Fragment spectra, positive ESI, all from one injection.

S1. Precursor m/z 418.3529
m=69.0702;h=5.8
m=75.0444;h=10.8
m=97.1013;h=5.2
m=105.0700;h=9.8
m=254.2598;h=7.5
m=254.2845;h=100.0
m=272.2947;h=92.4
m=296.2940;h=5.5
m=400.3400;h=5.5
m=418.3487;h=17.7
Composition C23H48NO5+; not identified further. Eluted at 5.8 min.
Fragment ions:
69.0702: C5H9+
75.0444: C3H7O2+
97.1013: C7H13+
105.0700: C8H9+
254.2845: C17H36N+ loss of C6H12O5
272.2947: C17H38NO+ loss of C6H10O4
296.2940: C19H38NO+ loss of C4H10O4
418.3487: C23H48NO5+ precursor

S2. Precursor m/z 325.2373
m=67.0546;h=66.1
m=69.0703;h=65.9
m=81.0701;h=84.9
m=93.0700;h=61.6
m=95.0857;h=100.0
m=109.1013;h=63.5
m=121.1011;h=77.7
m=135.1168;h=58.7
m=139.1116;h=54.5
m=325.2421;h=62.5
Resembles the [M+H-H2O]+ spectrum of MG 16:1 (m/z 311.2581); the precursor differs by +O -H2. Ion formula C19H33O4+. Likely change: CH2 oxidized to a carbonyl. The scaffold is a hypothesis. Eluted at 5.8 min.
Fragment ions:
67.0546: C5H7+
69.0703: C5H9+
81.0701: C6H9+
93.0700: C7H9+
95.0857: C7H11+
109.1013: C8H13+
121.1011: C9H13+
135.1168: C10H15+ loss of C9H18O4
139.1116: C9H15O+ loss of C10H18O3

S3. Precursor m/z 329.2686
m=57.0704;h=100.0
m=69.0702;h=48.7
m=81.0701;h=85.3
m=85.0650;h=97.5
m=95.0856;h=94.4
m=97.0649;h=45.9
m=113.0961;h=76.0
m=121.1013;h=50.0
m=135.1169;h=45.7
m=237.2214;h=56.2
C19H37O4+; most likely C19H36O4 as [M+H]+. No structure assigned. Likely class: Glycerolipids. Eluted at 5.7 min.
Fragment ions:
57.0704: C4H9+
69.0702: C5H9+
81.0701: C6H9+
85.0650: C5H9O+
95.0856: C7H11+
97.0649: C6H9O+
113.0961: C7H13O+
121.1013: C9H13+
135.1169: C10H15+ loss of C9H22O4
237.2214: C16H29O+ loss of C3H8O3

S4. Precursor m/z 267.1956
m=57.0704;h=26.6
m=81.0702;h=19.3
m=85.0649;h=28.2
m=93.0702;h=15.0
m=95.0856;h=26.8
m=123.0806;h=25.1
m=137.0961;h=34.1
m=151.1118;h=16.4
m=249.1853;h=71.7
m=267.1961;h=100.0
Level 3: related to FA 18:3;O, with -C2H4 (-28.0313 Da). Ion C16H27O3+, neutral C16H26O3. Reads as C2H4 fewer (chain two carbons shorter). The link is tentative. Eluted at 5.7 min.
Fragment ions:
57.0704: C4H9+
81.0702: C6H9+ loss of C10H18O3
85.0649: C5H9O+ loss of C11H18O2
93.0702: C7H9+ loss of C9H18O3
95.0856: C7H11+ loss of C9H16O3
123.0806: C8H11O+ loss of C8H16O2
137.0961: C9H13O+ loss of C7H14O2
151.1118: C10H15O+ loss of C6H12O2
249.1853: C16H25O2+ loss of H2O
267.1961: C16H27O3+ precursor

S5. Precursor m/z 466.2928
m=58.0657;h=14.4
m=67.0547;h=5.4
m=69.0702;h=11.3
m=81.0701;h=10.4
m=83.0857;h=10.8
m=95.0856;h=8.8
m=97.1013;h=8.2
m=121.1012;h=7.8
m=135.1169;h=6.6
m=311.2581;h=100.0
Lipid LPE 17:1 (C22H44NO7P, [M+H]+); chains and positions are not fixed. Eluted at 5.8 min.
Fragment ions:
58.0657: C3H8N+
67.0547: C5H7+
69.0702: C5H9+
81.0701: C6H9+
83.0857: C6H11+
95.0856: C7H11+
97.1013: C7H13+
121.1012: C9H13+
135.1169: C10H15+
311.2581: C19H35O3+ loss of C3H10NO4P

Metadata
Source given for the study: environmental samples
Mass spectrometer: Q Exactive
Study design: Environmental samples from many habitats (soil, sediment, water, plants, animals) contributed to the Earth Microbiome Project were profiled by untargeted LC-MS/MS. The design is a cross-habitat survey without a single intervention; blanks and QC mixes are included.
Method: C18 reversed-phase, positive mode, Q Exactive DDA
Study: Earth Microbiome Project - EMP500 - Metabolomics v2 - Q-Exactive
